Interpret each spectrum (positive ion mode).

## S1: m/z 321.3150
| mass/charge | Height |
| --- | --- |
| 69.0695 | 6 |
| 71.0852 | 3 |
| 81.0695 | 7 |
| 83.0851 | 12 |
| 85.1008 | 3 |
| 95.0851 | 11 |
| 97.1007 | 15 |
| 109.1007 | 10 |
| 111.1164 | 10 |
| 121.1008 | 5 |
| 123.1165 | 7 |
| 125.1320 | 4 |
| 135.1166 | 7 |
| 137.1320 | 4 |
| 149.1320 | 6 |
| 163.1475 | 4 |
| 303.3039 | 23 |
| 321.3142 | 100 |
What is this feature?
The ion is C22H41O+. Likely class: Fatty Acyls. RT 691 s.
Peaks:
  69.0695: C5H9+
  71.0852: C5H11+
  81.0695: C6H9+
  83.0851: C6H11+
  85.1008: C6H13+
  95.0851: C7H11+
  97.1007: C7H13+
  109.1007: C8H13+
  111.1164: C8H15+
  121.1008: C9H13+
  123.1165: C9H15+ (loss of C13H26O)
  125.1320: C9H17+ (loss of C13H24O)
  135.1166: C10H15+ (loss of C12H26O)
  137.1320: C10H17+ (loss of C12H24O)
  149.1320: C11H17+ (loss of C11H24O)
  163.1475: C12H19+ (loss of C10H22O)
  303.3039: C22H39+ (loss of H2O)
  321.3142: C22H41O+ (precursor)

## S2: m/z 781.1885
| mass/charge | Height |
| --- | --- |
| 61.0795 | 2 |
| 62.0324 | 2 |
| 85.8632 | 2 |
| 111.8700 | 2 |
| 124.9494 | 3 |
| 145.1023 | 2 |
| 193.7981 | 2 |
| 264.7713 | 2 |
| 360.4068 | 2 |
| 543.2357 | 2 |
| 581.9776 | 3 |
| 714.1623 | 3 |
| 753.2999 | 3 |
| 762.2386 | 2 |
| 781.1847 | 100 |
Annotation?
Unassigned. RT 703 s.

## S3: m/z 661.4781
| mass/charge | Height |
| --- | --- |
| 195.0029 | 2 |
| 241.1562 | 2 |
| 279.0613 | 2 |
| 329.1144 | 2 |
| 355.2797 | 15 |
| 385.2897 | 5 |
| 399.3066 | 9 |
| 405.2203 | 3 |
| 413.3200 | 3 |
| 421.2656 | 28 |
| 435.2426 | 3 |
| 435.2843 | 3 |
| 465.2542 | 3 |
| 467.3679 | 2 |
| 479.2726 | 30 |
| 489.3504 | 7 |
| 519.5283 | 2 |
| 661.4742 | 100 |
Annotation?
No annotation. RT 717 s.

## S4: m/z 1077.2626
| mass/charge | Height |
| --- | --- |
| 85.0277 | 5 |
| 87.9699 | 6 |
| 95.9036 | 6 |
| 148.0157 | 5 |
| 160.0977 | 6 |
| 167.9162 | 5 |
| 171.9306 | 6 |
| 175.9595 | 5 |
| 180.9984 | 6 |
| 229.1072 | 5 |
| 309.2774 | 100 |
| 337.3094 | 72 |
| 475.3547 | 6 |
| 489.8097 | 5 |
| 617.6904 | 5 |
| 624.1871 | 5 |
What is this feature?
Unknown. RT 798 s.

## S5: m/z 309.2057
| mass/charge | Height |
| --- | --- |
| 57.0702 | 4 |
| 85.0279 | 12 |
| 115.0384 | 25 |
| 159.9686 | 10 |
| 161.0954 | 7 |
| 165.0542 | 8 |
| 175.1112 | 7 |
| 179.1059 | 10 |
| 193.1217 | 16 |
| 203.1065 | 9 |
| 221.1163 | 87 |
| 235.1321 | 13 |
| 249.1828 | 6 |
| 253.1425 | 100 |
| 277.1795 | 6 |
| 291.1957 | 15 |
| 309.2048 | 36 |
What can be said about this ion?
The ion is C18H29O4+. RT 846 s.
Peaks:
  57.0702: C4H9+
  85.0279: C4H5O2+
  115.0384: C5H7O3+ (loss of C13H22O)
  161.0954: C11H13O+ (loss of C7H16O3)
  165.0542: C9H9O3+ (loss of C9H20O)
  175.1112: C12H15O+ (loss of C6H14O3)
  179.1059: C11H15O2+ (loss of C7H14O2)
  193.1217: C12H17O2+ (loss of C6H12O2)
  221.1163: C13H17O3+ (loss of C5H12O)
  235.1321: C14H19O3+ (loss of C4H10O)
  253.1425: C14H21O4+ (loss of C4H8)
  277.1795: C17H25O3+ (loss of CH4O)
  309.2048: C18H29O4+ (precursor)

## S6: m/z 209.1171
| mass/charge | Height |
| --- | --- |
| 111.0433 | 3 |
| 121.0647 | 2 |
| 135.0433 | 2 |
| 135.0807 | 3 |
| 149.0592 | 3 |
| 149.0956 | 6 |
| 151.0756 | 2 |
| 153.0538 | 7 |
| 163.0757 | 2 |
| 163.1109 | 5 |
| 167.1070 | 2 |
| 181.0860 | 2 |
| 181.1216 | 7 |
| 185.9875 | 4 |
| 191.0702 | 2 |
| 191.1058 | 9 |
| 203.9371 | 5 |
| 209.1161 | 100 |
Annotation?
The ion is C12H17O3+. RT 870 s.
Peaks:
  111.0433: C6H7O2+ (loss of C6H10O)
  121.0647: C8H9O+ (loss of C4H8O2)
  135.0433: C8H7O2+ (loss of C4H10O)
  135.0807: C9H11O+ (loss of C3H6O2)
  149.0592: C9H9O2+ (loss of C3H8O)
  149.0956: C10H13O+ (loss of C2H4O2)
  151.0756: C9H11O2+ (loss of C3H6O)
  153.0538: C8H9O3+ (loss of C4H8)
  163.0757: C10H11O2+ (loss of C2H6O)
  163.1109: C11H15O+ (loss of CH2O2)
  167.1070: C10H15O2+ (loss of C2H2O)
  181.0860: C10H13O3+ (loss of C2H4)
  181.1216: C11H17O2+ (loss of CO)
  191.1058: C12H15O2+ (loss of H2O)
  209.1161: C12H17O3+ (precursor)

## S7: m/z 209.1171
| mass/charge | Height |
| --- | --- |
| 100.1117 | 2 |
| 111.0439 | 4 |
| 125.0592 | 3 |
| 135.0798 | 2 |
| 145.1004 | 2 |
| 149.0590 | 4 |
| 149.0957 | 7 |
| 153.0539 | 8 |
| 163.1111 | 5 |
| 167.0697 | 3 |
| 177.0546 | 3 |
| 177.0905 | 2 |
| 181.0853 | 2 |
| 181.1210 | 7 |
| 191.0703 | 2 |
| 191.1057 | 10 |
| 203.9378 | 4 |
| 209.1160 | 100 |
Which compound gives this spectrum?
The ion is C12H17O3+. RT 898 s.
Peaks:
  111.0439: C6H7O2+ (loss of C6H10O)
  125.0592: C7H9O2+ (loss of C5H8O)
  135.0798: C9H11O+ (loss of C3H6O2)
  145.1004: C11H13+ (loss of CH2O2 + H2O)
  149.0590: C9H9O2+ (loss of C3H8O)
  149.0957: C10H13O+ (loss of C2H4O2)
  153.0539: C8H9O3+ (loss of C4H8)
  163.1111: C11H15O+ (loss of CH2O2)
  167.0697: C9H11O3+ (loss of C3H6)
  177.0905: C11H13O2+ (loss of CH4O)
  181.0853: C10H13O3+ (loss of C2H4)
  181.1210: C11H17O2+ (loss of CO)
  191.1057: C12H15O2+ (loss of H2O)
  209.1160: C12H17O3+ (precursor)

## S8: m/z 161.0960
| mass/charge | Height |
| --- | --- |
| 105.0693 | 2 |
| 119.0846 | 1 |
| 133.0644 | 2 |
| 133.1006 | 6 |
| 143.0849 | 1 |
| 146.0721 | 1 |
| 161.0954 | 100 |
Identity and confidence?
The ion is C11H13O+. May be an in-source fragment. RT 902 s.
Peaks:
  105.0693: C8H9+ (loss of C3H4O)
  119.0846: C9H11+ (loss of C2H2O)
  133.0644: C9H9O+ (loss of C2H4)
  133.1006: C10H13+ (loss of CO)
  143.0849: C11H11+ (loss of H2O)
  146.0721: C10H10O+•
  161.0954: C11H13O+ (precursor)

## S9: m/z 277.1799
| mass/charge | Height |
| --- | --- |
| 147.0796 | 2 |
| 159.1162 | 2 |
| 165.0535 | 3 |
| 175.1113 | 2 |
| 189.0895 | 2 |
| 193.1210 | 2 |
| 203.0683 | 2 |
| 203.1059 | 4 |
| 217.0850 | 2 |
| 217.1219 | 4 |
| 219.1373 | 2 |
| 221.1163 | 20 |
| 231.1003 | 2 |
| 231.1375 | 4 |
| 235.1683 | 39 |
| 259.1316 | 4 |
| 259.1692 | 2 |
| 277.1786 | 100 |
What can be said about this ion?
The ion is C17H25O3+. RT 918 s.
Peaks:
  147.0796: C10H11O+ (loss of C7H14O2)
  159.1162: C12H15+ (loss of C5H10O3)
  165.0535: C9H9O3+ (loss of C8H16)
  175.1113: C12H15O+ (loss of C5H10O2)
  189.0895: C12H13O2+ (loss of C5H12O)
  193.1210: C12H17O2+ (loss of C5H8O)
  203.1059: C13H15O2+ (loss of C4H10O)
  217.1219: C14H17O2+ (loss of C3H8O)
  219.1373: C14H19O2+ (loss of C3H6O)
  221.1163: C13H17O3+ (loss of C4H8)
  231.1375: C15H19O2+ (loss of C2H6O)
  235.1683: C15H23O2+ (loss of C2H2O)
  259.1692: C17H23O2+ (loss of H2O)
  277.1786: C17H25O3+ (precursor)
Structure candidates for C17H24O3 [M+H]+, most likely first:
  (2,6-ditert-butyl-4-formylphenyl) acetate, CC(=O)Oc1c(C(C)(C)C)cc(C=O)cc1C(C)(C)C (0.09)
  1-(3,5-ditert-butyl-4-hydroxyphenyl)propane-1,2-dione, CC(=O)C(=O)c1cc(C(C)(C)C)c(O)c(C(C)(C)C)c1 (0.06)
  (2,4-ditert-butyl-6-formylphenyl) acetate, CC(=O)Oc1c(C=O)cc(C(C)(C)C)cc1C(C)(C)C (0.04)
  3,5-Di-tert-butyl-4-hydroxycinnamic acid, (E)-, CC(C)(C)c1cc(C=CC(=O)O)cc(C(C)(C)C)c1O (0.04)
  other (0.77)

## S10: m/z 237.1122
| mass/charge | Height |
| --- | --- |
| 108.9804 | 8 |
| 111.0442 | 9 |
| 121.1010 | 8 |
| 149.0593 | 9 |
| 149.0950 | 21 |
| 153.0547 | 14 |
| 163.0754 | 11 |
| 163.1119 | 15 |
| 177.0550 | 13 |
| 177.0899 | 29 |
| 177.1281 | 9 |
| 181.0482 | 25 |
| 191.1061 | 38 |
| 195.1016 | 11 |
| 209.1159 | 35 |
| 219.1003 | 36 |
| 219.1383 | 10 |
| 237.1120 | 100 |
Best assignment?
The ion is C13H17O4+. RT 953 s.
Peaks:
  111.0442: C6H7O2+ (loss of C7H10O2)
  121.1010: C9H13+ (loss of C4H4O4)
  149.0593: C9H9O2+ (loss of C4H8O2)
  149.0950: C10H13O+ (loss of C3H4O3)
  153.0547: C8H9O3+ (loss of C5H8O)
  163.0754: C10H11O2+ (loss of C3H6O2)
  163.1119: C11H15O+ (loss of C2H2O3)
  177.0899: C11H13O2+ (loss of C2H4O2)
  181.0482: C9H9O4+ (loss of C4H8)
  191.1061: C12H15O2+ (loss of CH2O2)
  195.1016: C11H15O3+ (loss of C2H2O)
  209.1159: C12H17O3+ (loss of CO)
  219.1003: C13H15O3+ (loss of H2O)
  237.1120: C13H17O4+ (precursor)
Structure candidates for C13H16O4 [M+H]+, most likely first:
  CC1(C)CC(=O)C2=C(C1)OC1OC(=O)CC21C (0.12)
  CC1(C)CC(=O)C2=C(C1)OC1(C)OC(=O)CC21 (0.03)
  other (0.85)

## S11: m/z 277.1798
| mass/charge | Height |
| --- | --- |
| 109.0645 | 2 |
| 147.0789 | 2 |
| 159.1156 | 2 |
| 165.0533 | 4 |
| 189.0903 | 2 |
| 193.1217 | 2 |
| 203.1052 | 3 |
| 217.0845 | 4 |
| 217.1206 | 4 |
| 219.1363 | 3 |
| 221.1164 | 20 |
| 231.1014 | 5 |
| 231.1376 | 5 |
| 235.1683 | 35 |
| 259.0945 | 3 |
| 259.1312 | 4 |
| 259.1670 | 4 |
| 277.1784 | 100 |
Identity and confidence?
The ion is C17H25O3+. RT 959 s.
Peaks:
  109.0645: C7H9O+ (loss of C10H16O2)
  147.0789: C10H11O+ (loss of C7H14O2)
  159.1156: C12H15+ (loss of C5H10O3)
  165.0533: C9H9O3+ (loss of C8H16)
  189.0903: C12H13O2+ (loss of C5H12O)
  193.1217: C12H17O2+ (loss of C5H8O)
  203.1052: C13H15O2+ (loss of C4H10O)
  217.1206: C14H17O2+ (loss of C3H8O)
  219.1363: C14H19O2+ (loss of C3H6O)
  221.1164: C13H17O3+ (loss of C4H8)
  231.1376: C15H19O2+ (loss of C2H6O)
  235.1683: C15H23O2+ (loss of C2H2O)
  277.1784: C17H25O3+ (precursor)
Structure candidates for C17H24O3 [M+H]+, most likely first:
  (2,6-ditert-butyl-4-formylphenyl) acetate, CC(=O)Oc1c(C(C)(C)C)cc(C=O)cc1C(C)(C)C (0.09)
  1-(3,5-ditert-butyl-4-hydroxyphenyl)propane-1,2-dione, CC(=O)C(=O)c1cc(C(C)(C)C)c(O)c(C(C)(C)C)c1 (0.06)
  (2,4-ditert-butyl-6-formylphenyl) acetate, CC(=O)Oc1c(C=O)cc(C(C)(C)C)cc1C(C)(C)C (0.04)
  3,5-Di-tert-butyl-4-hydroxycinnamic acid, (E)-, CC(C)(C)c1cc(C=CC(=O)O)cc(C(C)(C)C)c1O (0.04)
  other (0.77)

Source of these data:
Source given for the study: environmental samples
Acquired on: LTQ Orbitrap Elite
Method: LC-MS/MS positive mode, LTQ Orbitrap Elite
Material: seawater or river water
Extract: PPL solid-phase extraction
Latitude and longitude as deposited: 32.87 N, 117.26 W
Setting: pier ocean water
Title: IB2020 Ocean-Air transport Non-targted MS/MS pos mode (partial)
